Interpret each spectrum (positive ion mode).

{"spectrum": "S1", "parent_mz": 277.1807, "z": "1+", "mz_array": [67.055, 69.071, 79.055, 81.071, 93.070, 95.086, 107.086, 109.065, 111.045, 125.060, 135.117, 137.060, 161.097, 203.181, 231.175, 249.185, 277.180], "intensity_array": [4, 4, 5, 18, 5, 4, 5, 7, 12, 4, 5, 100, 4, 5, 9, 7, 16], "assignment": ["C5H7+", "", "C6H7+", "C6H9+", "C7H9+", "", "C8H11+", "C7H9O+", "C6H7O2+", "", "C10H15+", "C8H9O2+", "", "C15H23+ loss of C2H2O3", "C16H23O+ loss of CH2O2", "C16H25O2+ loss of CO", "C17H25O3+ (precursor)"]}
Composition C17H25O3+; not identified further. Observed at 4.9 min.

{"spectrum": "S2", "parent_mz": 453.3373, "z": "1+", "mz_array": [95.086, 107.086, 109.102, 119.086, 121.101, 133.102, 159.118, 173.132, 175.149, 177.165, 187.149, 189.165, 201.164, 203.180, 205.159, 407.331, 435.327, 453.337], "intensity_array": [25, 31, 12, 27, 14, 25, 10, 11, 9, 10, 31, 27, 23, 25, 51, 44, 42, 100], "assignment": ["C7H11+", "C8H11+", "C8H13+", "C9H11+", "C9H13+", "C10H13+", "C12H15+", "C13H17+", "C13H19+", "C13H21+", "C14H19+", "C14H21+", "C15H21+", "C15H23+", "C14H21O+", "C29H43O+ loss of CH2O2", "C30H43O2+ loss of H2O", "C30H45O3+ (precursor)"]}
Composition C30H45O3+; not identified further. Observed at 4.9 min.

{"spectrum": "S3", "parent_mz": 512.4179, "z": "1+", "mz_array": [89.061, 133.087, 177.113, 327.203, 512.418], "intensity_array": [100, 49, 11, 53, 12], "assignment": ["C4H9O2+", "C6H13O3+", "C8H17O4+", "C14H31O8+", "C26H58NO8+ (precursor)"]}
Likely formula C26H54O8 ([M+NH4]+, ion C26H58NO8+). Class: Organooxygen compounds. Observed at 5.3 min.
Candidates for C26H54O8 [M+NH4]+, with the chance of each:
Dodecylheptaglycol, CCCCCCCCCCCCOCCOCCOCCOCCOCCOCCOCCO 0.30
CCCCCCCCCCC(C)OCCOCCOCCOCCOCCOCCOCCO (in silico) 0.05
not listed 0.65

{"spectrum": "S4", "parent_mz": 556.4434, "z": "1+", "mz_array": [87.045, 89.061, 133.086, 177.112, 371.229, 539.416, 556.443], "intensity_array": [3, 100, 47, 13, 61, 3, 27], "assignment": ["", "C4H9O2+", "C6H13O3+", "C8H17O4+", "C16H35O9+", "", "C28H62NO9+ (precursor)"]}
Likely formula C28H58O9 ([M+NH4]+, ion C28H62NO9+). Observed at 5.3 min.
Candidates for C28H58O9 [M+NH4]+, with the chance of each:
Octaethylene glycol monododecyl ether, CCCCCCCCCCCCOCCOCCOCCOCCOCCOCCOCCOCCO 0.54
not listed 0.46

{"spectrum": "S5", "parent_mz": 424.3637, "z": "1+", "mz_array": [57.071, 71.086, 85.102, 89.060, 133.086, 151.097, 177.112, 239.149, 407.337], "intensity_array": [13, 12, 7, 100, 43, 5, 7, 62, 54], "assignment": ["C4H9+", "C5H11+", "C6H13+", "", "", "C6H15O4+", "", "C10H23O6+", "C22H47O6+ loss of NH3"]}
[M+NH4]+ of C22H46O6: Laureth-5, CCCCCCCCCCCCOCCOCCOCCOCCOCCO, or an isomer much like it. Class: Organooxygen compounds. Observed at 5.4 min.
Candidates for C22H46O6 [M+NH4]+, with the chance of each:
Laureth-5, CCCCCCCCCCCCOCCOCCOCCOCCOCCO 0.45
not listed 0.55

{"spectrum": "S6", "parent_mz": 338.2697, "z": "1+", "mz_array": [55.055, 67.055, 69.071, 71.086, 81.071, 83.086, 93.070, 95.086, 109.102, 121.101, 140.107, 142.160, 261.222, 278.248, 279.232, 296.259, 320.258, 338.269], "intensity_array": [4, 15, 13, 7, 22, 11, 12, 27, 11, 4, 8, 8, 15, 16, 9, 55, 7, 100], "assignment": ["C4H7+", "C5H7+", "C5H9+", "C5H11+", "C6H9+", "C6H11+", "C7H9+", "C7H11+", "C8H13+", "C9H13+", "C8H14NO+", "C9H20N+", "C18H29O+ loss of C2H7NO2", "C18H32NO+ loss of C2H4O2", "C18H31O2+ loss of C2H5NO", "C18H34NO2+ loss of C2H2O", "C20H34NO2+ loss of H2O", "C20H36NO3+ (precursor)"]}
Composition C20H36NO3+; not identified further. Observed at 5.0 min.

{"spectrum": "S7", "parent_mz": 468.3918, "z": "1+", "mz_array": [57.071, 62.061, 81.071, 84.082, 89.061, 102.092, 133.087, 177.113, 239.150, 283.176, 311.295, 368.354, 451.361, 468.389], "intensity_array": [5, 8, 4, 4, 100, 13, 46, 14, 4, 92, 23, 29, 10, 6], "assignment": ["C4H9+", "", "", "", "", "", "", "", "C10H23O6+", "C12H27O7+", "", "C23H46NO2+", "", "C24H54NO7+ (precursor)"]}
Composition C24H54NO7+; not identified further. Observed at 5.3 min.

{"spectrum": "S8", "parent_mz": 297.2433, "z": "1+", "mz_array": [57.071, 67.055, 69.071, 71.086, 79.055, 81.071, 83.086, 93.071, 95.086, 97.102, 109.102, 121.102, 141.128, 169.159, 183.138, 251.237, 279.232, 297.243], "intensity_array": [15, 19, 15, 19, 7, 32, 11, 10, 35, 9, 14, 13, 10, 15, 100, 24, 28, 11], "assignment": ["C4H9+", "C5H7+", "C5H9+", "C5H11+", "C6H7+", "C6H9+", "C6H11+", "C7H9+", "C7H11+", "C7H13+", "C8H13+", "C9H13+", "C9H17O+", "C11H21O+", "C11H19O2+", "C17H31O+ loss of CH2O2", "C18H31O2+ loss of H2O", "C18H33O3+ (precursor)"]}
Composition C18H33O3+; not identified further. Observed at 5.0 min.

{"spectrum": "S9", "parent_mz": 277.2164, "z": "1+", "mz_array": [55.055, 67.055, 69.071, 79.055, 81.034, 81.071, 83.050, 93.070, 95.050, 95.086, 105.070, 107.086, 121.102, 133.101, 151.112, 161.132, 165.127, 277.216], "intensity_array": [24, 65, 54, 48, 74, 68, 19, 60, 48, 34, 36, 39, 22, 25, 67, 19, 23, 100], "assignment": ["C4H7+", "C5H7+", "C5H9+", "C6H7+", "C5H5O+", "C6H9+", "C5H7O+", "C7H9+", "C6H7O+", "C7H11+", "C8H9+", "C8H11+", "C9H13+", "C10H13+", "C10H15O+", "C12H17+", "C11H17O+", "C18H29O2+ (precursor)"]}
Composition C18H29O2+; not identified further. Observed at 4.7 min.

{"spectrum": "S10", "parent_mz": 639.4349, "z": "1+", "mz_array": [72.082, 86.097, 100.113, 140.144, 172.134, 228.159, 285.218, 299.233, 327.227, 458.323, 611.438, 639.434], "intensity_array": [11, 19, 100, 3, 4, 13, 8, 17, 15, 5, 19, 58], "assignment": ["C4H10N+", "C5H12N+", "C6H14N+", "", "", "C12H22NO3+", "C15H29N2O3+", "C16H31N2O3+", "C17H31N2O4+", "C23H44N3O6+", "C32H59N4O7+ loss of CO", "C33H59N4O8+ (precursor)"]}
Likely formula C33H58N4O8 ([M+H]+, ion C33H59N4O8+). Observed at 5.5 min.
Candidates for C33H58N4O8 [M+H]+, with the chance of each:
Sporidesmolide-I, CC(C)CC1N=C(O)C(C(C)C)N=C(O)C(C(C)C)OC(=O)C(CC(C)C)N(C)C(=O)C(C(C)C)N=C(O)C(C(C)C)OC1=O 0.30
CC(C)CC1NC(=O)C(C(C)C)NC(=O)CC(C)COC(=O)C(CC(C)C)N(C)C(=O)C(C(C)C)NC(=O)C(C(C)C)OC1=O 0.15
not listed 0.55

{"spectrum": "S11", "parent_mz": 295.2271, "z": "1+", "mz_array": [67.055, 69.071, 79.055, 81.034, 81.071, 83.050, 93.071, 95.050, 95.086, 105.070, 107.086, 109.102, 119.086, 133.101, 147.117, 151.112, 161.133, 277.216], "intensity_array": [26, 25, 16, 24, 26, 12, 21, 22, 12, 13, 17, 11, 10, 13, 14, 37, 10, 100], "assignment": ["C5H7+", "C5H9+", "C6H7+", "C5H5O+", "C6H9+", "C5H7O+", "C7H9+", "C6H7O+", "C7H11+", "C8H9+", "C8H11+", "C8H13+", "C9H11+", "C10H13+", "C11H15+", "C10H15O+", "C12H17+", "C18H29O2+ loss of H2O"]}
Composition C18H31O3+; not identified further. Class: Fatty Acyls. Observed at 4.8 min.

{"spectrum": "S12", "parent_mz": 471.3479, "z": "1+", "mz_array": [95.087, 107.086, 109.102, 119.086, 121.102, 133.101, 147.117, 163.149, 177.164, 187.148, 189.164, 201.164, 205.159, 407.332, 425.343, 435.327, 453.337, 471.354], "intensity_array": [43, 39, 32, 52, 34, 40, 42, 32, 32, 48, 32, 60, 46, 79, 100, 45, 75, 56], "assignment": ["C7H11+", "C8H11+", "C8H13+", "C9H11+", "C9H13+", "C10H13+", "C11H15+", "C12H19+", "C13H21+", "C14H19+", "C14H21+", "C15H21+", "C14H21O+", "C29H43O+ loss of CH2O2 + H2O", "C29H45O2+ loss of CH2O2", "C30H43O2+ loss of 2 H2O", "C30H45O3+ loss of H2O", "C30H47O4+ (precursor)"]}
Asiatic Acid, C30H48O5, [M+H-H2O]+, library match (level 2). SMILES CC1CCC2(C(=O)O)CCC3(C)C(=CCC4C5(C)CC(O)C(O)C(C)(CO)C5CCC43C)C2C1C. Observed at 4.9 min.

{"spectrum": "S13", "parent_mz": 277.2162, "z": "1+", "mz_array": [67.055, 69.071, 79.055, 81.034, 81.071, 91.055, 93.070, 95.050, 95.086, 105.071, 107.086, 119.086, 133.101, 135.117, 147.117, 149.133, 151.112, 277.216], "intensity_array": [43, 36, 29, 36, 40, 21, 44, 24, 26, 23, 38, 17, 21, 21, 20, 16, 41, 100], "assignment": ["C5H7+", "C5H9+", "C6H7+", "C5H5O+", "C6H9+", "C7H7+", "C7H9+", "C6H7O+", "C7H11+", "C8H9+", "C8H11+", "C9H11+", "C10H13+", "C10H15+", "C11H15+", "C11H17+", "C10H15O+", "C18H29O2+ (precursor)"]}
Composition C18H29O2+; not identified further. Observed at 4.8 min.

{"spectrum": "S14", "parent_mz": 295.2276, "z": "1+", "mz_array": [67.055, 69.071, 71.086, 79.055, 81.071, 83.086, 91.055, 93.071, 99.081, 105.070, 107.086, 109.102, 135.117, 151.112, 161.132, 179.143, 277.216, 295.227], "intensity_array": [36, 21, 64, 25, 45, 21, 20, 53, 56, 23, 29, 21, 32, 30, 19, 48, 100, 20], "assignment": ["C5H7+", "C5H9+", "C5H11+", "C6H7+", "C6H9+", "C6H11+", "C7H7+", "C7H9+", "C6H11O+", "C8H9+", "C8H11+", "C8H13+", "C10H15+", "C10H15O+", "C12H17+", "C12H19O+", "C18H29O2+ loss of H2O", "C18H31O3+ (precursor)"]}
Composition C18H31O3+; not identified further. Class: Fatty Acyls. Observed at 4.7 min.

{"spectrum": "S15", "parent_mz": 279.2325, "z": "1+", "mz_array": [67.055, 69.071, 79.055, 81.071, 83.086, 93.071, 95.086, 107.086, 109.102, 121.101, 123.117, 135.117, 137.133, 151.148, 159.117, 173.133, 209.154, 279.232], "intensity_array": [85, 9, 8, 100, 10, 14, 93, 10, 32, 10, 18, 9, 15, 8, 7, 7, 7, 36], "assignment": ["C5H7+", "C5H9+", "C6H7+", "C6H9+", "C6H11+", "C7H9+", "C7H11+", "C8H11+", "C8H13+", "C9H13+", "C9H15+", "C10H15+", "C10H17+", "C11H19+", "", "", "C13H21O2+ loss of C5H10", "C18H31O2+ (precursor)"]}
Composition C18H31O2+; not identified further. Class: Fatty Acyls. Observed at 4.7 min.

{"spectrum": "S16", "parent_mz": 556.4443, "z": "1+", "mz_array": [89.061, 133.086, 177.113, 371.229, 556.445], "intensity_array": [100, 54, 15, 61, 23], "assignment": ["C4H9O2+", "C6H13O3+", "C8H17O4+", "C16H35O9+", "C28H62NO9+ (precursor)"]}
Likely formula C28H58O9 ([M+NH4]+, ion C28H62NO9+). Observed at 5.2 min.
Candidates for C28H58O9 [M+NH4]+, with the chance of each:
Octaethylene glycol monododecyl ether, CCCCCCCCCCCCOCCOCCOCCOCCOCCOCCOCCOCCO 0.55
not listed 0.45

{"spectrum": "S17", "parent_mz": 512.4177, "z": "1+", "mz_array": [87.045, 89.061, 133.086, 177.113, 283.176, 327.202, 495.387, 512.416], "intensity_array": [3, 100, 53, 13, 3, 63, 5, 15], "assignment": ["", "C4H9O2+", "C6H13O3+", "C8H17O4+", "", "C14H31O8+", "", "C26H58NO8+ (precursor)"]}
Likely formula C26H54O8 ([M+NH4]+, ion C26H58NO8+). Observed at 5.3 min.
Candidates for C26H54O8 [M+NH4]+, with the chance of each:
Dodecylheptaglycol, CCCCCCCCCCCCOCCOCCOCCOCCOCCOCCOCCO 0.30
CCCCCCCCCCC(C)OCCOCCOCCOCCOCCOCCOCCO (in silico) 0.05
not listed 0.65

{"spectrum": "S18", "parent_mz": 512.4173, "z": "1+", "mz_array": [57.071, 71.086, 85.102, 89.060, 133.086, 177.112, 327.201, 495.390, 512.416], "intensity_array": [5, 7, 5, 100, 43, 12, 56, 14, 20], "assignment": ["C4H9+", "C5H11+", "C6H13+", "C4H9O2+", "C6H13O3+", "C8H17O4+", "C14H31O8+", "C26H55O8+ loss of NH3", "C26H58NO8+ (precursor)"]}
Likely formula C26H54O8 ([M+NH4]+, ion C26H58NO8+). Observed at 5.4 min.
Candidates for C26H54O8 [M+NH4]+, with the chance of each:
Dodecylheptaglycol, CCCCCCCCCCCCOCCOCCOCCOCCOCCOCCOCCO 0.30
CCCCCCCCCCC(C)OCCOCCOCCOCCOCCOCCOCCO (in silico) 0.05
not listed 0.65

{"spectrum": "S19", "parent_mz": 453.3371, "z": "1+", "mz_array": [95.086, 107.086, 109.102, 119.086, 121.102, 133.101, 145.101, 159.117, 173.133, 175.148, 177.164, 187.148, 189.163, 201.164, 205.159, 407.330, 435.325, 453.335], "intensity_array": [43, 45, 36, 55, 36, 30, 29, 27, 32, 29, 32, 29, 30, 68, 60, 64, 59, 100], "assignment": ["C7H11+", "C8H11+", "C8H13+", "C9H11+", "C9H13+", "C10H13+", "C11H13+", "C12H15+", "C13H17+", "C13H19+", "C13H21+", "", "", "C15H21+", "C14H21O+", "C29H43O+ loss of CH2O2", "C30H43O2+ loss of H2O", "C30H45O3+ (precursor)"]}
Composition C30H45O3+; not identified further. Class: Prenol lipids. Observed at 4.8 min.

{"spectrum": "S20", "parent_mz": 441.3730, "z": "1+", "mz_array": [81.071, 95.086, 107.086, 109.102, 119.086, 121.101, 133.102, 135.117, 147.117, 161.133, 163.148, 175.148, 189.164, 191.180, 203.180, 215.180, 423.365, 441.374], "intensity_array": [17, 36, 21, 29, 15, 26, 15, 26, 18, 17, 25, 21, 18, 31, 18, 16, 39, 100], "assignment": ["C6H9+", "C7H11+", "C8H11+", "C8H13+", "C9H11+", "C9H13+", "C10H13+", "C10H15+", "C11H15+", "C12H17+", "C12H19+", "C13H19+", "C14H21+", "C14H23+", "C15H23+", "C16H23+", "C30H47O+ loss of H2O", "C30H49O2+ (precursor)"]}
Composition C30H49O2+; not identified further. Class: Prenol lipids. Observed at 5.2 min.

{"spectrum": "S21", "parent_mz": 295.1910, "z": "1+", "mz_array": [67.055, 69.071, 81.071, 93.070, 95.086, 107.086, 109.065, 111.044, 135.117, 137.060, 147.117, 151.112, 203.180, 231.175, 249.184, 277.180, 277.216, 295.188], "intensity_array": [7, 7, 12, 6, 5, 5, 5, 11, 5, 100, 5, 5, 6, 8, 8, 52, 15, 8], "assignment": ["C5H7+", "C5H9+", "C6H9+", "C7H9+", "C7H11+", "C8H11+", "C7H9O+", "C6H7O2+", "C10H15+", "C8H9O2+", "C11H15+", "C10H15O+", "C15H23+ loss of C2H4O4", "C16H23O+ loss of CH2O2 + H2O", "C16H25O2+ loss of CH2O2", "C17H25O3+ loss of H2O", "", "C17H27O4+ (precursor)"]}
Composition C17H27O4+; not identified further. Observed at 4.9 min.

{"spectrum": "S22", "parent_mz": 634.4541, "z": "1+", "mz_array": [57.071, 71.087, 85.102, 87.045, 89.060, 121.065, 133.086, 165.090, 177.113, 200.949, 247.206, 274.170, 291.232, 617.425, 634.453], "intensity_array": [20, 47, 29, 10, 100, 26, 42, 7, 18, 5, 24, 5, 21, 42, 76], "assignment": ["C4H9+", "C5H11+", "C6H13+", "C4H7O2+", "C4H9O2+", "C8H9O+", "C6H13O3+", "", "C8H17O4+", "", "C17H27O+", "", "C19H31O2+", "C33H61O10+ loss of NH3", "C33H64NO10+ (precursor)"]}
Formula C33H60O10, ion [M+NH4]+. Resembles Nonoxynol-9 (C(CCCCCCC)Cc1ccc(OCCOCCOCCOCCOCCOCCOCCOCCOCCO)cc1) but not peak for peak; possibly an isomer. Observed at 5.1 min.

{"spectrum": "S23", "parent_mz": 277.2162, "z": "1+", "mz_array": [67.055, 69.071, 79.055, 81.034, 81.071, 91.055, 93.070, 95.049, 95.086, 105.070, 107.086, 121.101, 135.117, 137.059, 149.133, 151.112, 161.132, 277.216], "intensity_array": [29, 27, 32, 22, 36, 17, 55, 21, 20, 24, 35, 20, 23, 17, 15, 24, 21, 100], "assignment": ["C5H7+", "C5H9+", "C6H7+", "C5H5O+", "C6H9+", "C7H7+", "C7H9+", "C6H7O+", "C7H11+", "C8H9+", "C8H11+", "C9H13+", "C10H15+", "C8H9O2+", "C11H17+", "C10H15O+", "C12H17+", "C18H29O2+ (precursor)"]}
Composition C18H29O2+; not identified further. Observed at 4.8 min.

{"spectrum": "S24", "parent_mz": 512.4180, "z": "1+", "mz_array": [89.061, 133.087, 177.113, 239.149, 327.203, 495.394, 512.417], "intensity_array": [100, 46, 13, 3, 78, 6, 24], "assignment": ["C4H9O2+", "C6H13O3+", "C8H17O4+", "", "C14H31O8+", "", "C26H58NO8+ (precursor)"]}
Likely formula C26H54O8 ([M+NH4]+, ion C26H58NO8+). Observed at 5.3 min.
Candidates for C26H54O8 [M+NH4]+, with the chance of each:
Dodecylheptaglycol, CCCCCCCCCCCCOCCOCCOCCOCCOCCOCCOCCO 0.30
CCCCCCCCCCC(C)OCCOCCOCCOCCOCCOCCOCCO (in silico) 0.05
not listed 0.65

{"spectrum": "S25", "parent_mz": 295.2269, "z": "1+", "mz_array": [67.055, 69.071, 79.055, 81.034, 81.071, 91.055, 93.071, 95.050, 95.086, 105.070, 107.086, 109.101, 121.102, 133.101, 147.118, 151.112, 161.133, 277.216], "intensity_array": [36, 19, 16, 27, 28, 12, 24, 19, 16, 15, 21, 15, 11, 15, 11, 42, 12, 100], "assignment": ["C5H7+", "C5H9+", "C6H7+", "C5H5O+", "C6H9+", "C7H7+", "C7H9+", "C6H7O+", "C7H11+", "C8H9+", "C8H11+", "C8H13+", "C9H13+", "C10H13+", "C11H15+", "C10H15O+", "C12H17+", "C18H29O2+ loss of H2O"]}
Composition C18H31O3+; not identified further. Observed at 4.8 min.

{"spectrum": "S26", "parent_mz": 656.4597, "z": "1+", "mz_array": [72.082, 86.097, 100.113, 140.144, 146.118, 228.160, 285.218, 299.233, 327.228, 611.437, 639.433], "intensity_array": [12, 23, 100, 3, 3, 13, 10, 24, 23, 18, 91], "assignment": ["C4H10N+", "C5H12N+", "C6H14N+", "", "", "C12H22NO3+", "C15H29N2O3+", "C16H31N2O3+", "C17H31N2O4+", "C32H59N4O7+ loss of CH3NO", "C33H59N4O8+ loss of NH3"]}
Likely formula C33H58N4O8 ([M+NH4]+, ion C33H62N5O8+). Observed at 5.5 min.
Candidates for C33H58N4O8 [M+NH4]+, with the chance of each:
CC(C)CC1NC(=O)C(C(C)C)NC(=O)CC(C)COC(=O)C(CC(C)C)N(C)C(=O)C(C(C)C)NC(=O)C(C(C)C)OC1=O 0.16
Sporidesmolide-I, CC(C)CC1N=C(O)C(C(C)C)N=C(O)C(C(C)C)OC(=O)C(CC(C)C)N(C)C(=O)C(C(C)C)N=C(O)C(C(C)C)OC1=O 0.07
not listed 0.77

{"spectrum": "S27", "parent_mz": 275.2006, "z": "1+", "mz_array": [69.071, 93.071, 105.070, 107.086, 111.081, 119.086, 121.102, 123.081, 135.081, 145.102, 147.117, 165.128, 171.117, 181.123, 191.143, 217.159, 257.190, 275.201], "intensity_array": [7, 6, 5, 4, 24, 5, 5, 11, 19, 5, 4, 4, 7, 14, 100, 4, 6, 43], "assignment": ["C5H9+", "C7H9+", "C8H9+", "C8H11+", "C7H11O+", "C9H11+", "C9H13+", "C8H11O+", "C9H11O+", "C11H13+", "C11H15+", "C11H17O+", "C13H15+", "C11H17O2+ loss of C7H10", "C13H19O+ loss of C5H8O", "C15H21O+ loss of C3H6O", "C18H25O+ loss of H2O", "C18H27O2+ (precursor)"]}
Composition C18H27O2+; not identified further. Observed at 4.7 min.

{"spectrum": "S28", "parent_mz": 297.2426, "z": "1+", "mz_array": [57.071, 67.055, 69.071, 71.086, 79.055, 81.071, 83.086, 88.022, 93.070, 95.086, 109.101, 116.053, 121.101, 123.117, 125.096, 153.127, 279.232, 297.242], "intensity_array": [27, 77, 33, 21, 24, 90, 27, 23, 29, 79, 52, 47, 23, 29, 24, 21, 100, 31], "assignment": ["C4H9+", "C5H7+", "C5H9+", "C5H11+", "C6H7+", "C6H9+", "C6H11+", "", "C7H9+", "C7H11+", "C8H13+", "", "C9H13+", "C9H15+", "C8H13O+", "C10H17O+", "C18H31O2+ loss of H2O", "C18H33O3+ (precursor)"]}
Composition C18H33O3+; not identified further. Observed at 5.0 min.

{"spectrum": "S29", "parent_mz": 277.2165, "z": "1+", "mz_array": [67.055, 69.071, 71.086, 79.055, 81.071, 91.055, 93.071, 95.086, 105.070, 107.086, 119.086, 121.102, 135.117, 149.133, 161.132, 179.143, 235.170, 277.217], "intensity_array": [22, 19, 20, 34, 33, 20, 71, 25, 17, 31, 17, 33, 36, 18, 16, 26, 35, 100], "assignment": ["C5H7+", "C5H9+", "C5H11+", "C6H7+", "C6H9+", "C7H7+", "C7H9+", "C7H11+", "C8H9+", "C8H11+", "C9H11+", "C9H13+", "C10H15+", "C11H17+", "C12H17+", "C12H19O+ loss of C6H10O", "C15H23O2+ loss of C3H6", "C18H29O2+ (precursor)"]}
Composition C18H29O2+; not identified further. Observed at 4.7 min.

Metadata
Species: Ocimum tenuiflorum
Mass spectrometer: Q Exactive
Study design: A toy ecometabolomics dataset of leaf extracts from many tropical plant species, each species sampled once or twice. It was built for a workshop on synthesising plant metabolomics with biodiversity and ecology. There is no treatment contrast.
Extract: ethyl acetate (100%)
Material: leaves
Method: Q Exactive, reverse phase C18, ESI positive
Title: sdiv ecometabolomics toydataset
Keywords: ecometabolomics
